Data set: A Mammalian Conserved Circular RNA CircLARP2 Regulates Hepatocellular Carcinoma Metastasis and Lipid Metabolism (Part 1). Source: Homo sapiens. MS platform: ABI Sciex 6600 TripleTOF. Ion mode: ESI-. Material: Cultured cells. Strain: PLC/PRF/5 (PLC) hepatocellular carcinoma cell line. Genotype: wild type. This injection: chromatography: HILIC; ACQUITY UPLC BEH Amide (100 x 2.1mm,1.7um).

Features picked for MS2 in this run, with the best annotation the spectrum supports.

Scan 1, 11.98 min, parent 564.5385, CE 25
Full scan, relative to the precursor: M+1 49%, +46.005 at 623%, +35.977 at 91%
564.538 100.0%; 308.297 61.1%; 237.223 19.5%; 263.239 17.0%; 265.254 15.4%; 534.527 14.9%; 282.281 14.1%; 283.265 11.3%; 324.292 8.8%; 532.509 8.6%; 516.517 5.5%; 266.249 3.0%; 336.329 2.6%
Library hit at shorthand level: Cer 36:1;O2 | C36H71NO3 | [M-H]-. Compound class: ceramide.
Peak formulas, by exact mass: 237.223 C16H29O-; 263.239 C18H31O-; 265.254 C18H33O-; 282.281 C18H36NO-; 283.265 C18H35O2-; 308.297 C20H38NO-; 324.292 C20H38NO2-; 534.527 C35H68NO2-; 564.538 C36H70NO3- (precursor)

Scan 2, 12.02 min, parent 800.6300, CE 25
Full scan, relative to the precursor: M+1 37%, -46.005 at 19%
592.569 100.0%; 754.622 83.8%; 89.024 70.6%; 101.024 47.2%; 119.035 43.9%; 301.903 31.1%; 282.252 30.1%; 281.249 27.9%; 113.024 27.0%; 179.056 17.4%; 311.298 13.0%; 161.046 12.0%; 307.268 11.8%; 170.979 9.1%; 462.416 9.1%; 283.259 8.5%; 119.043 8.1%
Composition C45H86NO10-; not identified further. Confidence 0.99.
Peak formulas, by exact mass: 119.035 C4H7O4-; 161.046 C6H9O5-; 170.979 C2H3O9-; 179.056 C6H11O6-; 281.249 C18H33O2-; 592.569 C38H74NO3-; 754.622 C44H84NO8-

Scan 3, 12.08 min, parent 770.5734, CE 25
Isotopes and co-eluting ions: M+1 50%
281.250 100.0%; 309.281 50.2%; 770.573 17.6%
[M-H]- of PE 18:1_20:1, C43H82NO8P (rule-based lipid annotation). Double-bond positions are not determined.
Peak formulas, by exact mass: 281.250 C18H33O2-; 309.281 C20H37O2-; 770.573 C43H81NO8P- (precursor)

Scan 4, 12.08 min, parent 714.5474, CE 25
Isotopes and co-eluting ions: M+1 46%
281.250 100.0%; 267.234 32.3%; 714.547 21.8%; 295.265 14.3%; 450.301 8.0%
Composition C40H77NO7P-; not identified further. Likely class: Glycerophospholipids. Confidence 1.00.
Peak formulas, by exact mass: 267.234 C17H31O2-; 281.250 C18H33O2-; 295.265 C19H35O2-; 450.301 C22H45NO6P-; 714.547 C40H77NO7P- (precursor)

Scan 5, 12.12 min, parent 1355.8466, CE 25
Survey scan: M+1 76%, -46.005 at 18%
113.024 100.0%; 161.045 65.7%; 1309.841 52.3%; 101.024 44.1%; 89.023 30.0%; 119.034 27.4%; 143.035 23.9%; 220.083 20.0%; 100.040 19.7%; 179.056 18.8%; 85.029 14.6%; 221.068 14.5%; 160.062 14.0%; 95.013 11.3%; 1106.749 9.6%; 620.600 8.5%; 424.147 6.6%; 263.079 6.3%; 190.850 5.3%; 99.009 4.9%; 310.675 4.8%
Composition C67H123N2O25-; not identified further. Likely class: Sphingolipids. Confidence 0.96.
Peak formulas, by exact mass: 85.029 C4H5O2-; 99.009 C4H3O3-; 100.040 C4H6NO2-; 113.024 C5H5O3-; 143.035 C6H7O4-; 160.062 C6H10NO4-; 161.045 C6H9O5-; 179.056 C6H11O6-; 220.083 C8H14NO6-; 221.068 C8H13O7-; 424.147 C16H26NO12-; 1309.841 C66H121N2O23-

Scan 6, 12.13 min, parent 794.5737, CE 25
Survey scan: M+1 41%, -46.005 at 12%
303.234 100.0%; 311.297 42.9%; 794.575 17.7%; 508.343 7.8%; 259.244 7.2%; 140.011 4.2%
Fragments are those of a phosphatidylethanolamine. Mass fits PE 20:0_20:4, C45H82NO8P, as [M-H]-. Double-bond positions are not determined.
Peak formulas, by exact mass: 140.011 C2H7NO4P-; 259.244 C19H31-; 303.234 C20H31O2-; 311.297 C20H39O2-; 508.343 C25H51NO7P-; 794.575 C45H81NO8P- (precursor)

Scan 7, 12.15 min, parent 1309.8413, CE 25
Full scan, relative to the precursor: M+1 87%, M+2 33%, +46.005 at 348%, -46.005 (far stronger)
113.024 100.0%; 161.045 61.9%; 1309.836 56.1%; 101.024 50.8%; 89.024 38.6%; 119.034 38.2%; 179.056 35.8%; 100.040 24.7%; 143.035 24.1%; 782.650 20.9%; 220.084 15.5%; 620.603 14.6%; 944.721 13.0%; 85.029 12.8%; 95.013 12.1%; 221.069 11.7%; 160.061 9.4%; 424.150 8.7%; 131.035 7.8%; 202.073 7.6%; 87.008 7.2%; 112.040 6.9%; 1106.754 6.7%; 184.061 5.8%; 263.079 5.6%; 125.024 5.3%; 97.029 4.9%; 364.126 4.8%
Composition C66H121N2O23-; not identified further. Likely class: Sphingolipids. Confidence 0.97.
Peak formulas, by exact mass: 85.029 C4H5O2-; 89.024 C3H5O3-; 95.013 C5H3O2-; 97.029 C5H5O2-; 113.024 C5H5O3-; 131.035 C5H7O4-; 143.035 C6H7O4-; 160.061 C6H10NO4-; 161.045 C6H9O5-; 179.056 C6H11O6-; 184.061 C8H10NO4-; 202.073 C8H12NO5-; 220.084 C8H14NO6-; 364.126 C14H22NO10-; 944.721 C56H98NO10-; 1309.836 C66H121N2O23- (precursor)

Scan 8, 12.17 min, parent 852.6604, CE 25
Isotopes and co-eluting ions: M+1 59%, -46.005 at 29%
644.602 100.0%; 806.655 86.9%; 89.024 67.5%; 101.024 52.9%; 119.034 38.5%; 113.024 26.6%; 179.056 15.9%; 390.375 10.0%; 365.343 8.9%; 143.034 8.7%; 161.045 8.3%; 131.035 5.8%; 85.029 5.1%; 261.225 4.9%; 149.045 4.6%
Composition C49H90NO10-; not identified further. Likely class: Sphingolipids. Confidence 0.99.
Peak formulas, by exact mass: 131.035 C5H7O4-; 149.045 C5H9O5-; 161.045 C6H9O5-; 179.056 C6H11O6-; 365.343 C24H45O2-; 390.375 C26H48NO-; 644.602 C42H78NO3-; 806.655 C48H88NO8-

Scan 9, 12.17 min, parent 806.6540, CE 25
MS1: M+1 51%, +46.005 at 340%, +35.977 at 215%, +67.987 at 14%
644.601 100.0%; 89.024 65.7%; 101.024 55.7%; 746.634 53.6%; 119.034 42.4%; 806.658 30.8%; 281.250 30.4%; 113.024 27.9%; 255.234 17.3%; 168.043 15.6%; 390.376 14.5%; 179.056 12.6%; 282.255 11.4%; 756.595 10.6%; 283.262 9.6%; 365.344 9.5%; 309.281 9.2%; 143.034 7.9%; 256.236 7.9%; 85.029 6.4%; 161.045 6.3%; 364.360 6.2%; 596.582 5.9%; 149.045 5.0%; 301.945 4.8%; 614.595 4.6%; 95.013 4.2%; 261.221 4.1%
Composition C48H88NO8-; not identified further. Confidence 0.92.
Peak formulas, by exact mass: 113.024 C5H5O3-; 143.034 C6H7O4-; 161.045 C6H9O5-; 168.043 C8H8O4-•; 179.056 C6H11O6-; 255.234 C16H31O2-; 281.250 C18H33O2-; 309.281 C20H37O2-; 364.360 C24H46NO-; 365.344 C24H45O2-; 390.376 C26H48NO-; 644.601 C42H78NO3-; 746.634 C46H84NO6-; 756.595 C47H80O7-•; 806.658 C48H88NO8- (precursor)

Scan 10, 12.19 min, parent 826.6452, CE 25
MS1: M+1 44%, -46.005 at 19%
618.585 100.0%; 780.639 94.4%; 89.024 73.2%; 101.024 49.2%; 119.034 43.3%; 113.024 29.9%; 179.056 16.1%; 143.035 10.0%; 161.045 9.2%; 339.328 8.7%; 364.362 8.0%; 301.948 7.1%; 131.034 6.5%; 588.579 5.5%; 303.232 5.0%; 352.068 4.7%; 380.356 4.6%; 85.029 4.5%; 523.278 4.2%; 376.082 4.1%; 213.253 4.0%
Composition C47H88NO10-; not identified further. Confidence 0.97.
Peak formulas, by exact mass: 85.029 C4H5O2-; 113.024 C5H5O3-; 119.034 C4H7O4-; 143.035 C6H7O4-; 161.045 C6H9O5-; 179.056 C6H11O6-; 339.328 C22H43O2-; 618.585 C40H76NO3-; 780.639 C46H86NO8-

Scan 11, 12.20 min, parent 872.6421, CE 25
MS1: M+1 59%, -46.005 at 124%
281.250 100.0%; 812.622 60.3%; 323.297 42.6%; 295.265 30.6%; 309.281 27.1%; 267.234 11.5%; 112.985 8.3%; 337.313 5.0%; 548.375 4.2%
phosphatidylcholine; PC 39:2; C47H90NO8P; [M+HCOO]-.
Peak formulas, by exact mass: 267.234 C17H31O2-; 281.250 C18H33O2-; 295.265 C19H35O2-; 309.281 C20H37O2-; 323.297 C21H39O2-; 337.313 C22H41O2-; 548.375 C28H55NO7P-; 812.622 C46H87NO8P-

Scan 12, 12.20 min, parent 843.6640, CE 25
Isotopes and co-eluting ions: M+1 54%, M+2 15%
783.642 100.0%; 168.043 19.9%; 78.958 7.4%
Level 3: SM 41:2;O2 | C46H91N2O6P | [M+HCOO]-. Only the total of carbons and double bonds is known.
Peak formulas, by exact mass: 168.043 C4H11NO4P-; 783.642 C45H88N2O6P-

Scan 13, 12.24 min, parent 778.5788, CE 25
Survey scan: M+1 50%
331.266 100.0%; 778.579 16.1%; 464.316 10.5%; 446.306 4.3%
Lipid PE O-40:5 (C45H82NO7P, [M-H]-); chains and positions are not fixed. Confidence 0.98.
Peak formulas, by exact mass: 331.266 C22H35O2-; 446.306 C23H45NO5P-; 464.316 C23H47NO6P-; 778.579 C45H81NO7P- (precursor)

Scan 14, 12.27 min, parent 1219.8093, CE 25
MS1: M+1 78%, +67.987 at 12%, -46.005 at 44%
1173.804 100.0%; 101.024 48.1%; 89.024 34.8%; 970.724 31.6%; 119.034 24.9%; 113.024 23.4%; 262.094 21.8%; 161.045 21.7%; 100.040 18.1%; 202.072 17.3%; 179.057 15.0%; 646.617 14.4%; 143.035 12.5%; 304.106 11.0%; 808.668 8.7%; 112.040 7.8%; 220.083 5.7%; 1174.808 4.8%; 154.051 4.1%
Composition C63H115N2O20-; not identified further. Likely class: Sphingolipids. Confidence 0.94.
Peak formulas, by exact mass: 100.040 C4H6NO2-; 101.024 C4H5O3-; 112.040 C5H6NO2-; 143.035 C6H7O4-; 154.051 C7H8NO3-; 161.045 C6H9O5-; 179.057 C6H11O6-; 202.072 C8H12NO5-; 220.083 C8H14NO6-; 262.094 C10H16NO7-; 808.668 C48H90NO8-; 970.724 C54H100NO13-; 1173.804 C62H113N2O18-

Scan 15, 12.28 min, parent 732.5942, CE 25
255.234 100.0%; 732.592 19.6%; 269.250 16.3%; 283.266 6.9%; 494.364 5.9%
Lipid PE O-36:0 (C41H84NO7P, [M-H]-); chains and positions are not fixed. Confidence 0.93.
Peak formulas, by exact mass: 255.234 C16H31O2-; 269.250 C17H33O2-; 283.266 C18H35O2-; 494.364 C25H53NO6P-; 732.592 C41H83NO7P- (precursor)

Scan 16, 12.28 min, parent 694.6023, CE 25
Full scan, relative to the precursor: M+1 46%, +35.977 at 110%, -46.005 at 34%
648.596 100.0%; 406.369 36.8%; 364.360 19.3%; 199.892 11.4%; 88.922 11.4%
Composition C42H80NO6-; not identified further. Likely class: Fatty Acyls. Confidence 0.99.
Peak formulas, by exact mass: 364.360 C24H46NO-; 648.596 C41H78NO4-

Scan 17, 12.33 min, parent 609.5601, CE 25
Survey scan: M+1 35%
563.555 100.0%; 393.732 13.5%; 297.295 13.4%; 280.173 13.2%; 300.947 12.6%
Composition C37H73N2O4-; not identified further. Likely class: Fatty Acyls. Confidence 0.94.
Peak formulas, by exact mass: 563.555 C36H71N2O2-

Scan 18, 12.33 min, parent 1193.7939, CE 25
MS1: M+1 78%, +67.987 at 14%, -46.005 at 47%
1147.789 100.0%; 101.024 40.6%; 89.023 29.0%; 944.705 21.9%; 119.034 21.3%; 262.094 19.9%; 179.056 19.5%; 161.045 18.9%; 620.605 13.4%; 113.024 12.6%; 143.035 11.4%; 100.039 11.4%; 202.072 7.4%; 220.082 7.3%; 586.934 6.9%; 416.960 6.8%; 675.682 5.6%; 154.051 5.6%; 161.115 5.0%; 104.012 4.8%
Composition C61H113N2O20-; not identified further. Likely class: Sphingolipids. Confidence 0.97.
Peak formulas, by exact mass: 113.024 C5H5O3-; 119.034 C4H7O4-; 143.035 C6H7O4-; 154.051 C7H8NO3-; 161.045 C6H9O5-; 179.056 C6H11O6-; 202.072 C8H12NO5-; 262.094 C10H16NO7-; 675.682 C49H87-; 1147.789 C60H111N2O18-

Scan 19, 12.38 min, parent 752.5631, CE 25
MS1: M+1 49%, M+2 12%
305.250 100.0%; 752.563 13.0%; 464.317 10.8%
C43H79NO7P-; most likely C43H80NO7P as [M-H]-. No structure assigned. Likely class: Glycerophospholipids. Confidence 1.00.
Peak formulas, by exact mass: 305.250 C20H33O2-; 464.317 C23H47NO6P-; 752.563 C43H79NO7P- (precursor)

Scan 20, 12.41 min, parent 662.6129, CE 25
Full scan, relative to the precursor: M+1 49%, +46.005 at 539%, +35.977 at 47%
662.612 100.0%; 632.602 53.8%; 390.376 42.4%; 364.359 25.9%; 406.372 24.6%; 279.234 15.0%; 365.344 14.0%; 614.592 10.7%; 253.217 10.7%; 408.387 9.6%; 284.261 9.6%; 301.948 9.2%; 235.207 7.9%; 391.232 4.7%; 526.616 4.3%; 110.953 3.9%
Composition C42H80NO4-; not identified further. Likely class: Sphingolipids. Confidence 0.99.
Peak formulas, by exact mass: 235.207 C16H27O-; 279.234 C18H31O2-; 364.359 C24H46NO-; 365.344 C24H45O2-; 390.376 C26H48NO-; 408.387 C26H50NO2-; 614.592 C41H76NO2-; 632.602 C41H78NO3-; 662.612 C42H80NO4- (precursor)

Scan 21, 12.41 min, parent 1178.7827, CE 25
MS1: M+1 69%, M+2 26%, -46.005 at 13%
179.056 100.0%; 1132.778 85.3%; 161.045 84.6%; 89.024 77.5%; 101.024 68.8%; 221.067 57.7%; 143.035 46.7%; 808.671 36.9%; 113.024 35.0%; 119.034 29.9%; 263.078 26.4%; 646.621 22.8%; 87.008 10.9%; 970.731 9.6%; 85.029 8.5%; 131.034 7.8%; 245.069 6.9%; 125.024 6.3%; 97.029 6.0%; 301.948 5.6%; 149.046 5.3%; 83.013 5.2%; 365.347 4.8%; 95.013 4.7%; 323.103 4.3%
Composition C61H112NO20-; not identified further. Likely class: Sphingolipids. Confidence 0.98.
Peak formulas, by exact mass: 95.013 C5H3O2-; 97.029 C5H5O2-; 113.024 C5H5O3-; 125.024 C6H5O3-; 131.034 C5H7O4-; 143.035 C6H7O4-; 149.046 C5H9O5-; 161.045 C6H9O5-; 179.056 C6H11O6-; 221.067 C8H13O7-; 263.078 C10H15O8-; 808.671 C48H90NO8-; 1132.778 C60H110NO18-

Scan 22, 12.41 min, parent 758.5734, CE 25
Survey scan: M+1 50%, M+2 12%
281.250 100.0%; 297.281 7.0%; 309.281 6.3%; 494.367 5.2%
[M-H]- of PE 18:1_19:0, C42H82NO8P (rule-based lipid annotation).
Peak formulas, by exact mass: 281.250 C18H33O2-; 297.281 C19H37O2-; 309.281 C20H37O2-
